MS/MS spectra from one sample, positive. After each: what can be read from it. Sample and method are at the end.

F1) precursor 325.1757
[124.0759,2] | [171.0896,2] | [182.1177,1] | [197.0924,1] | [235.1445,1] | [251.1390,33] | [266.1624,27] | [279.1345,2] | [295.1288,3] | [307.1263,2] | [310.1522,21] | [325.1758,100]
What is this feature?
Ion formula probably C16H25N2O5+. Elutes at 3.5 min.
Assigned peaks: 124.0759 = C7H10NO+ | 182.1177 = C10H16NO2+ loss of C6H9NO3 | 197.0924 = C9H13N2O3+ loss of C7H12O2 | 235.1445 = C13H19N2O2+ loss of C3H6O3 | 251.1390 = C13H19N2O3+ loss of C3H6O2 | 266.1624 = C14H22N2O3+• | 279.1345 = C14H19N2O4+ loss of C2H6O | 295.1288 = C14H19N2O5+ loss of C2H6 | 310.1522 = C15H22N2O5+• | 325.1758 = precursor

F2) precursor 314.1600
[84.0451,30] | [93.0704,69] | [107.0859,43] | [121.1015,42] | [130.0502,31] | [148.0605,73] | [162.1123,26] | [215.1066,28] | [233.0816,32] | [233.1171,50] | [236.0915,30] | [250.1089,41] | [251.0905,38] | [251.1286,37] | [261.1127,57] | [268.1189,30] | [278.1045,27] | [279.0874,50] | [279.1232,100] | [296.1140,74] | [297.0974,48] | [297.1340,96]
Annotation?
Composition C15H24NO6+; not identified further. Elutes at 3.7 min.
Assigned peaks: 93.0704 = C7H9+ | 107.0859 = C8H11+ | 162.1123 = C7H16NO3+ loss of C8H8O3 | 215.1066 = C14H15O2+ loss of CH9NO4 | 233.0816 = C13H13O4+ loss of C2H11NO2 | 233.1171 = C14H17O3+ loss of CH7NO3 | 236.0915 = C12H14NO4+ loss of C3H10O2 | 250.1089 = C13H16NO4+ loss of C2H8O2 | 251.1286 = C14H19O4+ loss of CH5NO2 | 261.1127 = C15H17O4+ loss of 2 H2O + NH3 | 268.1189 = C13H18NO5+ loss of C2H6O | 279.1232 = C15H19O5+ loss of H2O + NH3 | 297.1340 = C15H21O6+ loss of NH3

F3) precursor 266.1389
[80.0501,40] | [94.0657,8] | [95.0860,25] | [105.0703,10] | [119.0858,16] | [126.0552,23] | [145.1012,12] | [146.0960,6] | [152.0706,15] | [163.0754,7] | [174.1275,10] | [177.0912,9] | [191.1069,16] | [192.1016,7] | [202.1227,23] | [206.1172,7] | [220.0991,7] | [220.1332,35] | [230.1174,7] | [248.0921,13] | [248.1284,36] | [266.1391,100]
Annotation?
Composition C14H20NO4+; not identified further. Elutes at 3.8 min.
Assigned peaks: 80.0501 = C5H6N+ loss of C9H14O4 | 94.0657 = C6H8N+ loss of C8H12O4 | 95.0860 = C7H11+ loss of C7H9NO4 | 105.0703 = C8H9+ loss of C6H11NO4 | 119.0858 = C9H11+ loss of C5H9NO4 | 126.0552 = C6H8NO2+ loss of C8H12O2 | 146.0960 = C10H12N+ loss of C4H8O4 | 152.0706 = C8H10NO2+ loss of C6H10O2 | 163.0754 = C10H11O2+ loss of C4H9NO2 | 174.1275 = C12H16N+ loss of C2H4O4 | 177.0912 = C11H13O2+ loss of C3H7NO2 | 191.1069 = C12H15O2+ loss of C2H5NO2 | 192.1016 = C11H14NO2+ loss of C3H6O2 | 202.1227 = C13H16NO+ loss of CH2O2 + H2O | 206.1172 = C12H16NO2+ loss of C2H4O2 | 220.1332 = C13H18NO2+ loss of CH2O2 | 230.1174 = C14H16NO2+ loss of 2 H2O | 248.1284 = C14H18NO3+ loss of H2O | 266.1391 = precursor

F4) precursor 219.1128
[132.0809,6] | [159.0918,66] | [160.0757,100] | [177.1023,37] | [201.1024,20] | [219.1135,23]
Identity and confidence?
Likely formula C12H14N2O2 ([M+H]+, ion C12H15N2O2+). Class: Indoles and derivatives. Elutes at 3.8 min.
Structure candidates for C12H14N2O2 [M+H]+, most likely first: N-Acetylserotonin, CC(=O)NCCc1c[nH]c2ccc(O)cc12: 11% | 3a-acetoxyl-1,2,3,3a,8,8a-hexahydropyrrolo-[2,3-b]indol, CC(=O)OC12CCNC1Nc1ccccc12: 3% | none of these: 86%
Assigned peaks: 132.0809 = C9H10N+ loss of C3H5NO2 | 159.0918 = C10H11N2+ loss of C2H4O2 | 160.0757 = C10H10NO+ loss of C2H5NO | 177.1023 = C10H13N2O+ loss of C2H2O | 201.1024 = C12H13N2O+ loss of H2O | 219.1135 = precursor

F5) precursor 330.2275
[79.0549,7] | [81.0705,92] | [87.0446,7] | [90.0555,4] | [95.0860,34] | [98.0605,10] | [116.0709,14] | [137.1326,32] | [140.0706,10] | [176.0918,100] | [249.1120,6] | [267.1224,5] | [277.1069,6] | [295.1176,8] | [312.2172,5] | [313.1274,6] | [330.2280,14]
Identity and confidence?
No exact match. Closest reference: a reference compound, CC(C)=CCCC(C)=CCNC(C=O)C(O)C(O)C(O)CO ([M+H]+ 316.2118), shifted by +14.0157 (+CH2). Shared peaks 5, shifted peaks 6. So [M+H]+ of C17H31NO5. Treat the relationship as a lead only. Elutes at 4.1 min.
Assigned peaks: 79.0549 = C6H7+ | 81.0705 = C6H9+ | 95.0860 = C7H11+ | 98.0605 = C5H8NO+ | 116.0709 = C5H10NO2+ | 137.1326 = C10H17+ loss of C7H15NO5 | 140.0706 = C7H10NO2+ loss of C10H22O3 | 176.0918 = C7H14NO4+ loss of C10H18O | 312.2172 = C17H30NO4+ loss of H2O | 330.2280 = precursor

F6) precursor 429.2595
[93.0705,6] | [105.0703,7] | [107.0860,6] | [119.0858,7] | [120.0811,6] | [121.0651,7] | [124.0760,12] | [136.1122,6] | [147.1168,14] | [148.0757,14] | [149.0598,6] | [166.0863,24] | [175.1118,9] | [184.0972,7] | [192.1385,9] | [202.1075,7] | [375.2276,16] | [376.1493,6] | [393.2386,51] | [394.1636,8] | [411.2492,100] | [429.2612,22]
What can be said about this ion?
Likely formula C21H36N2O7 ([M+H]+, ion C21H37N2O7+). Elutes at 4.1 min.
Assigned peaks: 93.0705 = C7H9+ | 105.0703 = C8H9+ | 107.0860 = C8H11+ | 119.0858 = C9H11+ | 120.0811 = C8H10N+ | 121.0651 = C8H9O+ | 124.0760 = C7H10NO+ | 136.1122 = C9H14N+ | 147.1168 = C11H15+ | 148.0757 = C9H10NO+ | 149.0598 = C9H9O2+ | 166.0863 = C9H12NO2+ | 175.1118 = C12H15O+ | 184.0972 = C9H14NO3+ | 192.1385 = C12H18NO+ | 202.1075 = C9H16NO4+ | 375.2276 = C21H31N2O4+ loss of 3 H2O | 393.2386 = C21H33N2O5+ loss of 2 H2O | 411.2492 = C21H35N2O6+ loss of H2O | 429.2612 = precursor

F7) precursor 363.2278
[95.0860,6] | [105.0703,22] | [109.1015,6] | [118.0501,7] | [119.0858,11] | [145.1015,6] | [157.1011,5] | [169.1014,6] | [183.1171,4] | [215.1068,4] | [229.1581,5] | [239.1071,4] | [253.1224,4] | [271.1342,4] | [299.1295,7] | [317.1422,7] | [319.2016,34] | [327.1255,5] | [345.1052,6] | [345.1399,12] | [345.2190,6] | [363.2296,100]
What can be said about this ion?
Composition C20H31N2O4+; not identified further. Elutes at 4.2 min.
Assigned peaks: 95.0860 = C7H11+ | 105.0703 = C8H9+ | 109.1015 = C8H13+ | 118.0501 = C4H8NO3+ | 119.0858 = C9H11+ | 157.1011 = C12H13+ | 169.1014 = C13H13+ loss of C7H18N2O4 | 183.1171 = C14H15+ loss of C6H16N2O4 | 215.1068 = C14H15O2+ loss of C6H16N2O2 | 253.1224 = C17H17O2+ loss of C3H14N2O2 | 271.1342 = C17H19O3+ loss of C3H12N2O | 319.2016 = C18H27N2O3+ loss of C2H4O | 345.2190 = C20H29N2O3+ loss of H2O | 363.2296 = precursor

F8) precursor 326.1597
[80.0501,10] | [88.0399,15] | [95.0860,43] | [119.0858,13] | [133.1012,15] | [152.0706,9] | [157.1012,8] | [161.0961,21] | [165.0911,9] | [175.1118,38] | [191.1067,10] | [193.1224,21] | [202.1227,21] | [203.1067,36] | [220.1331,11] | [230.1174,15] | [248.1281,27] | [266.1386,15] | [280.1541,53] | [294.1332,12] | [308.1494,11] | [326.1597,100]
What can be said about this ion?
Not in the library, but it fragments like 3-Pyrrolidineacetic acid, 2-carboxy-4-[(1Z,3E,5R)-5-carboxy-1-methyl-1,3-hexadien-1-yl]-, (2S,3S,4S)- (CC(=CC=CC(C)C(=O)O)C1CNC(C(=O)O)C1CC(=O)O) offset by +14.0157 = +CH2. (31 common, 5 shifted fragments) Formula C16H23NO6, [M+H]+. Reads as one more CH2 (methylated form or homolog). The formula is firmer than the structure. Elutes at 4.3 min.
Assigned peaks: 80.0501 = C5H6N+ | 88.0399 = C3H6NO2+ | 95.0860 = C7H11+ | 119.0858 = C9H11+ | 152.0706 = C8H10NO2+ loss of C8H14O4 | 157.1012 = C12H13+ loss of C4H11NO6 | 161.0961 = C11H13O+ loss of C5H11NO5 | 165.0911 = C10H13O2+ loss of C6H11NO4 | 175.1118 = C12H15O+ loss of C4H9NO5 | 191.1067 = C12H15O2+ loss of C4H9NO4 | 193.1224 = C12H17O2+ loss of C4H7NO4 | 202.1227 = C13H16NO+ loss of C3H8O5 | 203.1067 = C13H15O2+ loss of C3H9NO4 | 220.1331 = C13H18NO2+ loss of C3H6O4 | 230.1174 = C14H16NO2+ loss of C2H8O4 | 248.1281 = C14H18NO3+ loss of C2H6O3 | 266.1386 = C14H20NO4+ loss of C2H4O2 | 280.1541 = C15H22NO4+ loss of CH2O2 | 308.1494 = C16H22NO5+ loss of H2O | 326.1597 = precursor

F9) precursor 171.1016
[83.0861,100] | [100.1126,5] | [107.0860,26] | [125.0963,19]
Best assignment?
Composition C9H15O3+; not identified further. Class: Lactones. Elutes at 4.3 min.
Assigned peaks: 83.0861 = C6H11+ loss of C3H4O3 | 107.0860 = C8H11+ loss of CH2O2 + H2O | 125.0963 = C8H13O+ loss of CH2O2

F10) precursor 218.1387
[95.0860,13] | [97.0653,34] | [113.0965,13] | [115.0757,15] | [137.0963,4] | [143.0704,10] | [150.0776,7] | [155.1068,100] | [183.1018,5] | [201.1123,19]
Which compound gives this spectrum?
Composition C10H20NO4+; not identified further. Elutes at 4.4 min.
Assigned peaks: 95.0860 = C7H11+ loss of C3H9NO4 | 97.0653 = C6H9O+ loss of C4H11NO3 | 113.0965 = C7H13O+ loss of C3H7NO3 | 115.0757 = C6H11O2+ loss of C4H9NO2 | 137.0963 = C9H13O+ loss of CH7NO3 | 143.0704 = C7H11O3+ loss of C3H9NO | 155.1068 = C9H15O2+ loss of CH5NO2 | 183.1018 = C10H15O3+ loss of H2O + NH3 | 201.1123 = C10H17O4+ loss of NH3

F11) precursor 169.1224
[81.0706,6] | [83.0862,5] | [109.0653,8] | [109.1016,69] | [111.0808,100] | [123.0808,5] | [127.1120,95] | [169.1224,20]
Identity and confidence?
Composition C10H17O2+; not identified further. Elutes at 4.5 min.
Assigned peaks: 81.0706 = C6H9+ loss of C4H8O2 | 83.0862 = C6H11+ loss of C4H6O2 | 109.0653 = C7H9O+ loss of C3H8O | 109.1016 = C8H13+ loss of C2H4O2 | 111.0808 = C7H11O+ loss of C3H6O | 123.0808 = C8H11O+ loss of C2H6O | 127.1120 = C8H15O+ loss of C2H2O | 169.1224 = precursor

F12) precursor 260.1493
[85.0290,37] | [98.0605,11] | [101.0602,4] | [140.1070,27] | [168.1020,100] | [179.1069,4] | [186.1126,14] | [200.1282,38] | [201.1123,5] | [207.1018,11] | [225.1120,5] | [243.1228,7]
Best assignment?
Composition C12H22NO5+; not identified further. Elutes at 4.6 min.
Assigned peaks: 85.0290 = C4H5O2+ loss of C8H17NO3 | 98.0605 = C5H8NO+ loss of C7H14O4 | 101.0602 = C5H9O2+ loss of C7H13NO3 | 140.1070 = C8H14NO+ loss of C4H8O4 | 168.1020 = C9H14NO2+ loss of C3H8O3 | 179.1069 = C11H15O2+ loss of CH7NO3 | 186.1126 = C9H16NO3+ loss of C3H6O2 | 200.1282 = C10H18NO3+ loss of C2H4O2 | 201.1123 = C10H17O4+ loss of C2H5NO | 207.1018 = C12H15O3+ loss of 2 H2O + NH3 | 225.1120 = C12H17O4+ loss of H2O + NH3 | 243.1228 = C12H19O5+ loss of NH3

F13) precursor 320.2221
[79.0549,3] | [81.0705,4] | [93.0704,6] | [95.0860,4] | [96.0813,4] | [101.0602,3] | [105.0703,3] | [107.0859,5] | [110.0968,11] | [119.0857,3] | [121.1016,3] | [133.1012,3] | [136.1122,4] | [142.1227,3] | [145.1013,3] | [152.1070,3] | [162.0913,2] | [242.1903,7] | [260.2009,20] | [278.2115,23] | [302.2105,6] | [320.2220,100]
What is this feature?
Composition C19H30NO3+; not identified further. Elutes at 4.6 min.
Assigned peaks: 79.0549 = C6H7+ | 81.0705 = C6H9+ | 93.0704 = C7H9+ | 95.0860 = C7H11+ | 96.0813 = C6H10N+ | 101.0602 = C5H9O2+ | 105.0703 = C8H9+ | 107.0859 = C8H11+ | 110.0968 = C7H12N+ | 119.0857 = C9H11+ | 136.1122 = C9H14N+ loss of C10H16O3 | 142.1227 = C8H16NO+ loss of C11H14O2 | 152.1070 = C9H14NO+ loss of C10H16O2 | 162.0913 = C10H12NO+ loss of C9H18O2 | 242.1903 = C17H24N+ loss of C2H6O3 | 260.2009 = C17H26NO+ loss of C2H4O2 | 278.2115 = C17H28NO2+ loss of C2H2O | 320.2220 = precursor

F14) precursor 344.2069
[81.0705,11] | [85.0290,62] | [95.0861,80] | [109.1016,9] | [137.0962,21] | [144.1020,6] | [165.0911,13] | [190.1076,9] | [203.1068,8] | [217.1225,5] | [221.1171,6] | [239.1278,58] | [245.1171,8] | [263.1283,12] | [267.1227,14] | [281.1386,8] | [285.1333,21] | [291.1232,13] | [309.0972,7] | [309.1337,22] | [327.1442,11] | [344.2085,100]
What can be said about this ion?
[M+H]+ of CAR 10:2;O2, C17H29NO6 (rule-based lipid annotation). Elutes at 4.7 min.
Assigned peaks: 81.0705 = C6H9+ | 85.0290 = C4H5O2+ | 95.0861 = C7H11+ | 109.1016 = C8H13+ | 137.0962 = C9H13O+ | 144.1020 = C7H14NO2+ | 165.0911 = C10H13O2+ loss of C7H17NO4 | 190.1076 = C8H16NO4+ loss of C9H14O2 | 217.1225 = C14H17O2+ loss of C3H13NO4 | 239.1278 = C13H19O4+ loss of C4H11NO2 | 245.1171 = C15H17O3+ loss of C2H13NO3 | 263.1283 = C15H19O4+ loss of C2H11NO2 | 267.1227 = C14H19O5+ loss of C3H11NO | 281.1386 = C15H21O5+ loss of C2H9NO | 285.1333 = C14H21O6+ loss of C3H9N | 344.2085 = precursor

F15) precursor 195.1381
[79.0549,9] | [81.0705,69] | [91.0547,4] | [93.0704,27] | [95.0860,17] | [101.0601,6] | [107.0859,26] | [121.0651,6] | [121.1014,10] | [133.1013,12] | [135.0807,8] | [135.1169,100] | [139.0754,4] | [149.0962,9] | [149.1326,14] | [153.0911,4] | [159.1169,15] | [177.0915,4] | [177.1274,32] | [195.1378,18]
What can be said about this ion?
Composition C12H19O2+; not identified further. Elutes at 4.7 min.
Assigned peaks: 79.0549 = C6H7+ loss of C6H12O2 | 81.0705 = C6H9+ loss of C6H10O2 | 91.0547 = C7H7+ loss of C5H12O2 | 93.0704 = C7H9+ loss of C5H10O2 | 95.0860 = C7H11+ loss of C5H8O2 | 101.0601 = C5H9O2+ loss of C7H10 | 107.0859 = C8H11+ loss of C4H8O2 | 121.0651 = C8H9O+ loss of C4H10O | 135.0807 = C9H11O+ loss of C3H8O | 135.1169 = C10H15+ loss of C2H4O2 | 139.0754 = C8H11O2+ loss of C4H8 | 149.0962 = C10H13O+ loss of C2H6O | 149.1326 = C11H17+ loss of CH2O2 | 153.0911 = C9H13O2+ loss of C3H6 | 159.1169 = C12H15+ loss of 2 H2O | 177.1274 = C12H17O+ loss of H2O | 195.1378 = precursor

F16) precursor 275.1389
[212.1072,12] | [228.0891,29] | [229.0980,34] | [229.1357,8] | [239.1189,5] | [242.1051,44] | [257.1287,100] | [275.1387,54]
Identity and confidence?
Likely formula C15H18N2O3 ([M+H]+, ion C15H19N2O3+). Elutes at 4.7 min.
Assigned peaks: 212.1072 = C14H14NO+ loss of CH5NO2 | 228.0891 = C13H12N2O2+• | 229.0980 = C13H13N2O2+ loss of C2H6O | 239.1189 = C15H15N2O+ loss of 2 H2O | 242.1051 = C14H14N2O2+• | 257.1287 = C15H17N2O2+ loss of H2O | 275.1387 = precursor

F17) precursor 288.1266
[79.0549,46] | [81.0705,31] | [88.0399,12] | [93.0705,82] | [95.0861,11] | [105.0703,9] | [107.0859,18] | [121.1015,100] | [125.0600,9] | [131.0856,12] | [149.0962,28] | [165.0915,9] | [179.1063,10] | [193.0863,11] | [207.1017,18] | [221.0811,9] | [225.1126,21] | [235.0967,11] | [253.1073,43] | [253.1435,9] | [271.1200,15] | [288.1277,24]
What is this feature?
Likely formula C13H21NO4S ([M+H]+, ion C13H22NO4S+). Elutes at 4.8 min.
Assigned peaks: 79.0549 = C6H7+ | 81.0705 = C6H9+ | 88.0399 = C3H6NO2+ | 93.0705 = C7H9+ loss of C6H13NO4S | 95.0861 = C7H11+ loss of C6H11NO4S | 105.0703 = C8H9+ loss of C5H13NO4S | 107.0859 = C8H11+ loss of C5H11NO4S | 125.0600 = C7H9O2+ loss of C6H13NO2S | 131.0856 = C10H11+ loss of C3H11NO4S | 149.0962 = C10H13O+ loss of C3H9NO3S | 165.0915 = C10H13O2+ loss of C3H9NO2S | 179.1063 = C11H15O2+ loss of C2H7NO2S | 193.0863 = C11H13O3+ loss of C2H9NOS | 207.1017 = C12H15O3+ loss of CH7NOS | 225.1126 = C12H17O4+ loss of CH5NS | 288.1277 = precursor

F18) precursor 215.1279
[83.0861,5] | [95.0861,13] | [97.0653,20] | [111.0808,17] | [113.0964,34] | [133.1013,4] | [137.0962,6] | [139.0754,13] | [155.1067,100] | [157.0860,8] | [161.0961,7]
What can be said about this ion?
Composition C11H19O4+; not identified further. Class: Keto acids and derivatives. Elutes at 4.8 min.
Assigned peaks: 83.0861 = C6H11+ loss of C5H8O4 | 95.0861 = C7H11+ loss of C4H8O4 | 97.0653 = C6H9O+ loss of C5H10O3 | 111.0808 = C7H11O+ loss of C4H8O3 | 113.0964 = C7H13O+ loss of C4H6O3 | 137.0962 = C9H13O+ loss of C2H6O3 | 139.0754 = C8H11O2+ loss of C3H8O2 | 155.1067 = C9H15O2+ loss of C2H4O2 | 157.0860 = C8H13O3+ loss of C3H6O | 161.0961 = C11H13O+ loss of 3 H2O

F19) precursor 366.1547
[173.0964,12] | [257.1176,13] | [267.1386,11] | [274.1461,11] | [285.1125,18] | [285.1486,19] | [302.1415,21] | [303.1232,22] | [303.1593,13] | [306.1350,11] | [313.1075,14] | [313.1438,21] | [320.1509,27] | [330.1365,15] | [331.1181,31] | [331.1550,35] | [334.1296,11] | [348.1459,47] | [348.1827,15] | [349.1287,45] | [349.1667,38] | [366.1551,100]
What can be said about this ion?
Composition C18H24NO7+; not identified further. Elutes at 4.9 min.
Assigned peaks: 173.0964 = C12H13O+ loss of C6H11NO6 | 257.1176 = C16H17O3+ loss of C2H7NO4 | 285.1125 = C17H17O4+ loss of CH7NO3 | 303.1232 = C17H19O5+ loss of CH5NO2 | 306.1350 = C16H20NO5+ loss of C2H4O2 | 313.1075 = C18H17O5+ loss of 2 H2O + NH3 | 320.1509 = C17H22NO5+ loss of CH2O2 | 331.1181 = C18H19O6+ loss of H2O + NH3 | 334.1296 = C17H20NO6+ loss of CH4O | 348.1459 = C18H22NO6+ loss of H2O | 349.1287 = C18H21O7+ loss of NH3 | 366.1551 = precursor

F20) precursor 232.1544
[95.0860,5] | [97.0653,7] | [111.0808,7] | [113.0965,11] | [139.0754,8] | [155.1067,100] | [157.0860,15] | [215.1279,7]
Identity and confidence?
Composition C11H22NO4+; not identified further. Elutes at 4.9 min.
Assigned peaks: 95.0860 = C7H11+ loss of C4H11NO4 | 97.0653 = C6H9O+ loss of C5H13NO3 | 111.0808 = C7H11O+ loss of C4H11NO3 | 113.0965 = C7H13O+ loss of C4H9NO3 | 139.0754 = C8H11O2+ loss of C3H11NO2 | 155.1067 = C9H15O2+ loss of C2H7NO2 | 157.0860 = C8H13O3+ loss of C3H9NO | 215.1279 = C11H19O4+ loss of NH3

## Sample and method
Source given for the study: environmental samples
MS platform: Q Exactive
Preparation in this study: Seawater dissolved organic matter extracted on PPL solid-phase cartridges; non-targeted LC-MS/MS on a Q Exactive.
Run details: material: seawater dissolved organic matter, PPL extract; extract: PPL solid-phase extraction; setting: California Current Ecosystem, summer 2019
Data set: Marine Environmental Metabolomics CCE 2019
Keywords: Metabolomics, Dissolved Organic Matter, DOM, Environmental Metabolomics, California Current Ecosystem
